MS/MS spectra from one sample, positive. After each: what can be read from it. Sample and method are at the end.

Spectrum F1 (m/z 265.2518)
    [265.252, 100] (precursor)
    [69.070, 58] (C5H9+ (loss of C13H24O))
    [95.085, 58] (C7H11+ (loss of C11H22O))
    [247.242, 54] (C18H31+ (loss of H2O))
    [97.101, 49] (C7H13+ (loss of C11H20O))
    [129.988, 48]
    [81.070, 48] (C6H9+ (loss of C12H24O))
    [83.086, 46] (C6H11+ (loss of C12H22O))
    [121.101, 43] (C9H13+ (loss of C9H20O))
    [109.101, 37] (C8H13+ (loss of C10H20O))
    [135.117, 37] (C10H15+ (loss of C8H18O))
    [149.133, 30] (C11H17+ (loss of C7H16O))
    [111.117, 25] (C8H15+ (loss of C10H18O))
    [67.055, 25] (C5H7+ (loss of C13H26O))
ID: The ion is C18H33O+. (p = 1.00). Retention 6.9 min.

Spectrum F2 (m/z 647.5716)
    [62.060, 100] (C2H8NO+)
    [324.289, 69] (C20H38NO2+)
    [90.977, 11]
    [307.260, 9] (C15H35N2O4+)
    [89.060, 7]
    [158.964, 5]
    [133.086, 5]
    [67.055, 4] (C5H7+)
ID: The ion is C40H75N2O4+. (p = 0.94). Retention 6.9 min.

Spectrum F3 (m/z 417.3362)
    [137.060, 100] (C8H9O2+)
    [207.102, 15] (C12H15O3+)
    [344.256, 13]
    [177.091, 13] (C11H13O2+)
    [417.336, 13] (precursor)
    [163.075, 5] (C10H11O2+)
    [83.086, 5] (C6H11+)
    [90.977, 4]
ID: The ion is C27H45O3+. (p = 0.99). Retention 6.9 min.

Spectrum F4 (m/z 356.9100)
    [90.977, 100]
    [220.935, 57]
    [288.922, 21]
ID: Unknown. Retention 6.9 min.

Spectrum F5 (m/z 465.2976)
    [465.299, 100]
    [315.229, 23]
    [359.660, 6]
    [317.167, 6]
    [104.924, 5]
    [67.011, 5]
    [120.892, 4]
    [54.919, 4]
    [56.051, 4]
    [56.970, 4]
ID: Not annotated. Retention 7.0 min.

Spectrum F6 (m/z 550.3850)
    [184.073, 100] (C5H15NO4P+)
    [104.107, 77] (C5H14NO+)
    [86.097, 20] (C5H12N+)
    [550.389, 15] (precursor)
    [90.977, 15]
    [64.978, 6]
    [140.068, 5]
    [532.374, 5]
    [158.964, 4]
ID: Level 3: LPC 20:1 | C28H56NO7P | [M+H]+. Retention 7.0 min.

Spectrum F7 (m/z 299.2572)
    [57.070, 100] (C4H9+)
    [71.086, 85] (C5H11+)
    [81.070, 83] (C6H9+)
    [141.127, 79] (C9H17O+ (loss of C9H18O2))
    [97.101, 66] (C7H13+)
    [83.086, 61] (C6H11+)
    [95.085, 48] (C7H11+)
    [69.070, 48] (C5H9+)
    [123.117, 42] (C9H15+ (loss of C9H20O3))
    [67.055, 38] (C5H7+)
    [299.257, 38] (precursor)
    [109.101, 38] (C8H13+ (loss of C10H22O3))
    [245.226, 37] (C18H29+ (loss of 3 H2O))
    [107.085, 29] (C8H11+ (loss of C10H24O3))
ID: The ion is C18H35O3+. (p = 1.00). Retention 7.0 min.

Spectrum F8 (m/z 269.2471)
    [219.211, 100] (C16H27+ (loss of CH6O2))
    [83.086, 83] (C6H11+ (loss of C11H22O2))
    [69.070, 81] (C5H9+)
    [135.117, 79] (C10H15+ (loss of C7H18O2))
    [81.070, 71] (C6H9+ (loss of C11H24O2))
    [121.101, 70] (C9H13+ (loss of C8H20O2))
    [237.221, 59] (C16H29O+ (loss of CH4O))
    [95.085, 55] (C7H11+ (loss of C10H22O2))
    [97.101, 54] (C7H13+ (loss of C10H20O2))
    [149.132, 50]
    [57.070, 47] (C4H9+)
    [93.070, 42] (C7H9+ (loss of C10H24O2))
    [107.086, 40] (C8H11+ (loss of C9H22O2))
    [123.117, 37] (C9H15+ (loss of C8H18O2))
ID: The ion is C17H33O2+. (p = 1.00). Retention 7.1 min.
Possible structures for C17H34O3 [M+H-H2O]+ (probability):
methyl 7-hydroxyhexadecanoate, CCCCCCCCCC(O)CCCCCC(=O)OC 0.07
methyl 10-hydroxyhexadecanoate, CCCCCCC(O)CCCCCCCCC(=O)OC 0.07
methyl 8-hydroxyhexadecanoate, CCCCCCCCC(O)CCCCCCC(=O)OC 0.06
methyl 6-hydroxyhexadecanoate, CCCCCCCCCCC(O)CCCCC(=O)OC 0.05
methyl 9-hydroxyhexadecanoate, CCCCCCCC(O)CCCCCCCC(=O)OC 0.03
something else 0.72

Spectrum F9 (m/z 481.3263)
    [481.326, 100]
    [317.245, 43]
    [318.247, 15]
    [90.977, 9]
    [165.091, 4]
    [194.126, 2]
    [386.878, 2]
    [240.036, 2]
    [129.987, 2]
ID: Unknown. Retention 7.1 min.

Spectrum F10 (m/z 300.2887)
    [62.060, 100] (C2H8NO+)
    [300.289, 13] (precursor)
    [283.263, 11] (C18H35O2+ (loss of NH3))
    [71.086, 6] (C5H11+)
    [57.070, 6] (C4H9+)
ID: [M+H]+ of Palmitoylethanolamide (C18H37NO2); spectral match. CCCCCCCCCCCCCCCC(=O)NCCO Shorthand NAE 16:0. The spectrum does not place double bonds or branches. Retention 7.1 min.

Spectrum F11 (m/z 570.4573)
    [89.060, 100] (C4H9O2+)
    [133.086, 64] (C6H13O3+)
    [371.228, 23] (C16H35O9+ (loss of C13H29N))
    [177.112, 13] (C8H17O4+)
    [197.081, 6] (C10H13O4+)
    [90.977, 5]
ID: C29H64NO9+; most likely C29H60O9 as [M+NH4]+. No structure assigned. Likely class: Organooxygen compounds. (p = 0.94). Retention 7.2 min.
Possible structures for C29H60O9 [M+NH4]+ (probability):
CCCCCCCCCCCC(C)OCCOCCOCCOCCOCCOCCOCCOCCO 0.26
CCCCCCCCCCCCCOCCOCCOCCOCCOCCOCCOCCOCCO 0.14
CCCCCCCCCCC(CC)OCCOCCOCCOCCOCCOCCOCCOCCO (in silico) 0.04
CCCCCCC(CCCCCC)OCCOCCOCCOCCOCCOCCOCCOCCO (in silico) 0.03
something else 0.53

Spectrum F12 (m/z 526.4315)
    [89.060, 100]
    [133.086, 79]
    [327.202, 35] (C14H31O8+ (loss of C13H29N))
    [177.112, 23]
    [90.977, 5]
    [221.139, 4]
ID: C27H60NO8+; most likely C27H56O8 as [M+NH4]+. No structure assigned. (p = 0.98). Retention 7.2 min.
Possible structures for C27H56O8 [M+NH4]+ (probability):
CCCCCCCCCCCCCOCCOCCOCCOCCOCCOCCOCCO 0.19
CCCCCCCCCCCC(C)OCCOCCOCCOCCOCCOCCOCCO (in silico) 0.10
something else 0.71

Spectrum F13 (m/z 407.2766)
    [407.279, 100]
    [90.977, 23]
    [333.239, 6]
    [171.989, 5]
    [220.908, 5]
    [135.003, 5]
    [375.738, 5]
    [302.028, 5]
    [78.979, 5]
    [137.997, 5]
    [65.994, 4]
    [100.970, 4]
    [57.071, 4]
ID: No confident match or formula. Retention 7.2 min.

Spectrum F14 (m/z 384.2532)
    [135.044, 100] (C8H7O2+)
    [384.253, 49] (precursor)
    [86.097, 36] (C5H12N+)
    [161.060, 18] (C10H9O2+)
    [131.049, 14] (C9H7O+)
    [283.169, 14] (C19H23O2+ (loss of C5H11NO))
    [187.075, 10] (C12H11O2+ (loss of C12H23NO))
    [57.070, 9] (C4H9+)
    [90.977, 4]
ID: Putatively guineensine (C24H33NO3, [M+H]+): CC(C)CNC(=O)C=CC=CCCCCCCC=Cc1ccc2c(c1)OCO2 Branching and double-bond position are not determined by this spectrum. Retention 7.2 min.

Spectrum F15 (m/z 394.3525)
    [195.123, 100] (C8H19O5+ (loss of C13H29N))
    [89.060, 87]
    [133.086, 36]
    [177.112, 7]
    [151.096, 4] (C6H15O4+)
ID: C21H48NO5+; most likely C21H44O5 as [M+NH4]+. No structure assigned. Likely class: Organooxygen compounds. (p = 0.98). Retention 7.2 min.
Possible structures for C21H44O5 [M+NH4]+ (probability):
2-[2-[2-(2-tridecoxyethoxy)ethoxy]ethoxy]ethanol, CCCCCCCCCCCCCOCCOCCOCCOCCO 0.13
2-[2-[2-(2-tridecan-7-yloxyethoxy)ethoxy]ethoxy]ethanol, CCCCCCC(CCCCCC)OCCOCCOCCOCCO 0.06
CCCCCCCCCCCC(C)OCCOCCOCCOCCO (in silico) 0.04
something else 0.77

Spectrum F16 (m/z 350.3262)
    [151.097, 100] (C6H15O4+ (loss of C13H29N))
    [89.060, 98]
    [90.977, 24]
    [133.086, 15]
    [71.086, 6] (C5H11+)
    [57.070, 5] (C4H9+)
ID: C19H44NO4+; most likely C19H40O4 as [M+NH4]+. No structure assigned. (p = 0.94). Retention 7.3 min.
Possible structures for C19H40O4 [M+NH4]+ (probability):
2-[2-(2-tridecoxyethoxy)ethoxy]ethanol, CCCCCCCCCCCCCOCCOCCOCCO 0.50
2-[2-(2-tridecan-2-yloxyethoxy)ethoxy]ethanol, CCCCCCCCCCCC(C)OCCOCCOCCO 0.09
something else 0.41

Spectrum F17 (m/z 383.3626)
    [145.133, 100] (C7H17N2O+)
    [128.107, 45] (C7H14NO+)
    [86.096, 40] (C5H12N+)
    [383.360, 22] (precursor)
    [146.137, 5]
    [324.325, 4] (C21H42NO+ (loss of C2H5NO))
ID: C23H47N2O2+; most likely C23H46N2O2 as [M+H]+. No structure assigned. (p = 0.99). Retention 7.4 min.
Possible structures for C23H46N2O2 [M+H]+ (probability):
CCCCCCCCCCCCCCCC(=O)NCCCCCNC(C)=O (in silico) 0.19
something else 0.81

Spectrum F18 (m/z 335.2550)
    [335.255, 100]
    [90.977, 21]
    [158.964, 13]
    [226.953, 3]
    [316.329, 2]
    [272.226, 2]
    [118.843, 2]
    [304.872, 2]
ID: No annotation. Retention 7.4 min.

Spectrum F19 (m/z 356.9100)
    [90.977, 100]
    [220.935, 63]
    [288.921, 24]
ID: Unassigned. Retention 7.4 min.

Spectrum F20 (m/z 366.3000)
    [306.278, 100] (C20H36NO+ (loss of C2H4O2))
    [307.282, 11]
    [62.060, 11] (C2H8NO+)
    [104.071, 9] (C4H10NO2+)
    [87.044, 7] (C4H7O2+)
    [324.289, 5] (C20H38NO2+ (loss of C2H2O))
    [95.086, 4] (C7H11+)
    [98.060, 4] (C5H8NO+)
ID: C22H40NO3+; most likely C22H39NO3 as [M+H]+. No structure assigned. (p = 0.84). Retention 7.5 min.
Possible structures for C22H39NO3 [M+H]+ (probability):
CCCCCC=CCC=CCCCCCCCC(=O)NCCOC(C)=O (in silico) 0.22
something else 0.78

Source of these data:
Organism: Homo sapiens
Acquired on: Q Exactive
Preparation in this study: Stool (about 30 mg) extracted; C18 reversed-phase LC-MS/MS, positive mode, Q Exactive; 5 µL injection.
Material: feces
Clinical group: inflammatory bowel disease
Method: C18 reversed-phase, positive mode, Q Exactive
Dataset: SEED - Hyperbaric
